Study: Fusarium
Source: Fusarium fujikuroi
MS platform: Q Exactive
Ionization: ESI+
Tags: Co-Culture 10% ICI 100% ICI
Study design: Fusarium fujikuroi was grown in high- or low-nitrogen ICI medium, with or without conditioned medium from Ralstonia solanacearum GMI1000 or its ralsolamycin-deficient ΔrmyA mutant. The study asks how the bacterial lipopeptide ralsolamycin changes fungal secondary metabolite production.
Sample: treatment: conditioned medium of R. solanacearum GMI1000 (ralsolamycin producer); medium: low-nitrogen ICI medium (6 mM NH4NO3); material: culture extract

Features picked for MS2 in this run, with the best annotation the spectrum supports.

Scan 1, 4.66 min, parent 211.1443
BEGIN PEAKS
69.071 | 1%
70.066 | 15% (C4H8N+)
72.082 | 1%
86.097 | 37% (C5H12N+)
87.101 | 2%
88.077 | 1% (C4H10NO+)
91.055 | 3% (C7H7+)
98.061 | 6% (C5H8NO+)
109.065 | 1%
111.008 | 1%
111.045 | 2% (C6H7O2+)
114.092 | 1%
127.039 | 2%
151.039 | 2%
153.018 | 34%
153.054 | 4%
154.022 | 3%
165.055 | 2%
166.123 | 2% (C10H16NO+ loss of CH3NO)
169.049 | 2%
177.055 | 2%
183.150 | 7% (C10H19N2O+ loss of CO)
211.144 | 100% (C11H19N2O2+ precursor)
END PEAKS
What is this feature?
Ion formula C11H19N2O2+; adduct and structure open. Class: Carboxylic acids and derivatives. (p = 1.00).
Possible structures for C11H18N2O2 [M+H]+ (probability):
  25% Cyclo(proline-leucine), CC(C)CC1NC(=O)C2CCCN2C1=O
  75% not listed

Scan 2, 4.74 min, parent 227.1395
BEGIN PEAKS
61.012 | 4%
69.035 | 3% (C4H5O+)
69.071 | 3% (C5H9+)
73.066 | 11% (C4H9O+)
83.050 | 3% (C5H7O+)
83.086 | 3% (C6H11+)
86.061 | 16% (C4H8NO+)
86.097 | 63% (C5H12N+)
87.101 | 3%
90.056 | 4% (C3H8NO2+)
101.024 | 3% (C4H5O3+)
101.060 | 22% (C5H9O2+)
111.045 | 2%
113.060 | 3% (C6H9O2+)
114.055 | 7% (C5H8NO2+)
115.076 | 4% (C6H11O2+)
128.108 | 4% (C7H14NO+ loss of C4H5NO2)
128.951 | 4%
129.055 | 5% (C6H9O3+ loss of C5H10N2)
129.103 | 14% (C6H13N2O+ loss of C5H6O2)
132.102 | 7% (C6H14NO2+ loss of C5H5NO)
139.076 | 2%
146.961 | 3%
153.055 | 2%
153.139 | 5% (C9H17N2+ loss of C2H2O3)
155.070 | 2%
163.940 | 10%
169.087 | 2%
181.135 | 8% (C10H17N2O+ loss of CH2O2)
181.951 | 9%
182.118 | 3% (C10H16NO2+ loss of CH3NO)
186.957 | 2%
199.144 | 5% (C10H19N2O2+ loss of CO)
204.965 | 8%
225.125 | 3%
227.139 | 100% (C11H19N2O3+ precursor)
END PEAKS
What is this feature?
C11H19N2O3+; most likely C11H18N2O3 as [M+H]+. No structure assigned. Class: Carboxylic acids and derivatives. (p = 0.94)

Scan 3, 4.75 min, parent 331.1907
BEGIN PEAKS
73.066 | 6% (C4H9O+)
86.097 | 4%
95.086 | 5% (C7H11+)
101.060 | 12% (C5H9O2+)
109.102 | 3%
114.055 | 14%
115.076 | 4% (C6H11O2+)
117.055 | 5% (C5H9O3+)
120.081 | 9%
135.117 | 5% (C10H15+)
143.071 | 5% (C7H11O3+)
154.048 | 3%
168.102 | 4%
171.117 | 6% (C13H15+)
186.113 | 24%
211.149 | 4% (C16H19+)
239.179 | 22% (C18H23+ loss of C2H4O4)
240.183 | 4%
241.123 | 5% (C16H17O2+ loss of C4H10O2)
241.195 | 18% (C18H25+ loss of C2H2O4)
242.199 | 4%
243.139 | 3%
257.190 | 29% (C18H25O+ loss of C2H2O3)
258.193 | 6%
267.174 | 7% (C19H23O+ loss of CH2O2 + H2O)
269.154 | 20% (C18H21O2+ loss of C2H6O2)
271.170 | 7% (C18H23O2+ loss of C2H4O2)
285.185 | 100% (C19H25O2+ loss of CH2O2)
286.189 | 22%
287.056 | 8%
287.165 | 21% (C18H23O3+ loss of C2H4O)
288.062 | 5%
297.149 | 7% (C19H21O3+ loss of CH6O)
303.196 | 12% (C19H27O3+ loss of CO)
313.179 | 4%
315.160 | 12% (C19H23O4+ loss of CH4)
END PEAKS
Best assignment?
C20H27O4+; most likely C20H26O4 as [M+H]+. No structure assigned. (p = 0.84).
Possible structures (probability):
  7% Gibberellin A14, C=C1CC23CC1CCC2C1(C)CCC(O)C(C)(C(=O)O)C1C3C(=O)O as [M+H-H2O]+
  4% C=C1CC23CC1CCC2C12CCCC(C)(COC1=O)C2C3C(=O)O as [M+H]+
  89% not listed

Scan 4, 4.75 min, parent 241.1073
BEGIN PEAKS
73.066 | 9% (C4H9O+)
81.034 | 62% (C5H5O+)
82.038 | 3%
83.050 | 3%
97.029 | 3%
99.045 | 8% (C5H7O2+)
101.060 | 11% (C5H9O2+)
109.029 | 17% (C6H5O2+)
111.045 | 5% (C6H7O2+)
115.076 | 4%
127.040 | 36% (C6H7O3+)
153.055 | 3%
153.091 | 41% (C9H13O2+ loss of C3H4O3)
154.095 | 4%
169.050 | 12% (C8H9O4+ loss of C4H8O)
171.065 | 5% (C8H11O4+ loss of C4H6O)
181.051 | 4% (C9H9O4+ loss of C3H8O)
181.086 | 28% (C10H13O3+ loss of C2H4O2)
182.090 | 3%
199.097 | 100% (C10H15O4+ loss of C2H2O)
200.100 | 13%
241.105 | 7% (C12H17O5+ precursor)
END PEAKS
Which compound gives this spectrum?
Ion formula C12H17O5+; adduct and structure open. This ion alone may not settle the call. (p = 0.96)

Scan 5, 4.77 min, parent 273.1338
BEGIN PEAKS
59.050 | 5% (C3H7O+)
73.066 | 37% (C4H9O+)
83.050 | 9% (C5H7O+)
85.029 | 5% (C4H5O2+)
86.061 | 13%
87.081 | 14% (C5H11O+)
101.024 | 16% (C4H5O3+)
101.060 | 100% (C5H9O2+)
102.064 | 6%
105.092 | 6% (C5H13O2+)
111.045 | 13% (C6H7O2+)
113.060 | 6% (C6H9O2+)
127.076 | 16% (C7H11O2+)
129.055 | 34% (C6H9O3+)
141.055 | 8% (C7H9O3+)
141.091 | 13% (C8H13O2+)
143.071 | 8% (C7H11O3+)
155.070 | 55% (C8H11O3+)
156.074 | 6%
157.049 | 3%
171.066 | 6% (C8H11O4+)
173.082 | 3%
183.066 | 21% (C9H11O4+ loss of C4H10O2)
183.101 | 6% (C10H15O3+ loss of C3H6O3)
199.108 | 10%
201.076 | 4% (C9H13O5+ loss of C4H8O)
201.112 | 11% (C10H17O4+ loss of C3H4O2)
229.144 | 4% (C12H21O4+ loss of CO2)
257.138 | 8%
273.133 | 13% (C13H21O6+ precursor)
END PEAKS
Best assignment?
Ion formula probably C13H21O6+. This ion alone may not settle the call. (p = 0.72)

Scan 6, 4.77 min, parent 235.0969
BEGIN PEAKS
55.055 | 7% (C4H7+)
73.066 | 100% (C4H9O+)
83.050 | 7% (C5H7O+)
95.050 | 21% (C6H7O+)
100.076 | 5%
101.060 | 74% (C5H9O2+)
103.040 | 7% (C4H7O3+)
105.034 | 7% (C7H5O+)
107.050 | 100% (C7H7O+)
108.053 | 7%
115.076 | 5% (C6H11O2+)
119.050 | 6% (C8H7O+)
121.029 | 7% (C7H5O2+)
123.044 | 5% (C7H7O2+)
134.037 | 11% (C8H6O2+•)
135.044 | 94% (C8H7O2+)
136.048 | 9%
137.024 | 29% (C7H5O3+ loss of C6H10O)
143.071 | 5% (C7H11O3+ loss of C6H4O)
145.065 | 8% (C10H9O+ loss of C3H6O3)
147.080 | 7% (C10H11O+ loss of C3H4O3)
151.039 | 28% (C8H7O3+ loss of C5H8O)
161.096 | 27% (C11H13O+ loss of C2H2O3)
163.039 | 93% (C9H7O3+ loss of C4H8O)
164.042 | 10%
171.080 | 23% (C12H11O+ loss of CH2O2 + H2O)
173.096 | 17% (C12H13O+ loss of CH2O3)
179.034 | 15% (C9H7O4+ loss of C4H8)
180.042 | 9%
181.050 | 13% (C9H9O4+ loss of C4H6)
189.091 | 21% (C12H13O2+ loss of CH2O2)
191.070 | 15% (C11H11O3+ loss of C2H4O)
193.050 | 7% (C10H9O4+ loss of C3H6)
199.076 | 13% (C13H11O2+ loss of 2 H2O)
217.086 | 19% (C13H13O3+ loss of H2O)
235.096 | 86% (C13H15O4+ precursor)
END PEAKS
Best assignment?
Ion formula C13H15O4+; adduct and structure open. (p = 0.98)

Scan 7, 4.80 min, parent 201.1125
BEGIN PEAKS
69.035 | 13% (C4H5O+)
73.066 | 29% (C4H9O+)
83.050 | 10% (C5H7O+)
86.061 | 3%
87.045 | 100% (C4H7O2+)
88.048 | 5%
101.024 | 16% (C4H5O3+)
101.060 | 28% (C5H9O2+)
111.045 | 25% (C6H7O2+ loss of C4H10O2)
128.951 | 5%
129.055 | 48% (C6H9O3+ loss of C4H8O)
139.076 | 4%
141.091 | 31% (C8H13O2+ loss of C2H4O2)
155.070 | 3%
199.097 | 7%
201.112 | 50% (C10H17O4+ precursor)
END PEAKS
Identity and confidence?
Ion formula C10H17O4+; adduct and structure open. (p = 0.97).
Possible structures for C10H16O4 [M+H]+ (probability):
  10% 1,6-dioxacyclododecane-7,12-dione, O=C1CCCCC(=O)OCCCCO1
  90% not listed

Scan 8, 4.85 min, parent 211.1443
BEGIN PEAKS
69.071 | 1%
70.066 | 16% (C4H8N+)
72.082 | 3% (C4H10N+)
73.066 | 1%
86.097 | 37% (C5H12N+)
87.101 | 2%
88.076 | 2% (C4H10NO+)
91.055 | 1%
93.071 | 2% (C7H9+)
94.029 | 3% (C5H4NO+)
98.061 | 7% (C5H8NO+)
111.045 | 1%
113.060 | 1%
114.092 | 1%
135.081 | 2%
138.128 | 1%
139.039 | 2%
139.076 | 2% (C8H11O2+ loss of C3H8N2)
141.019 | 1%
141.055 | 2%
151.076 | 1%
153.018 | 6%
153.055 | 2%
153.091 | 1%
155.154 | 2% (C9H19N2+ loss of C2O2)
166.123 | 1%
171.114 | 1%
181.086 | 3%
183.150 | 11% (C10H19N2O+ loss of CO)
184.153 | 2%
187.002 | 1%
193.086 | 2%
211.144 | 100% (C11H19N2O2+ precursor)
END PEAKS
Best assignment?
Ion formula C11H19N2O2+; adduct and structure open. Class: Carboxylic acids and derivatives. (p = 1.00)
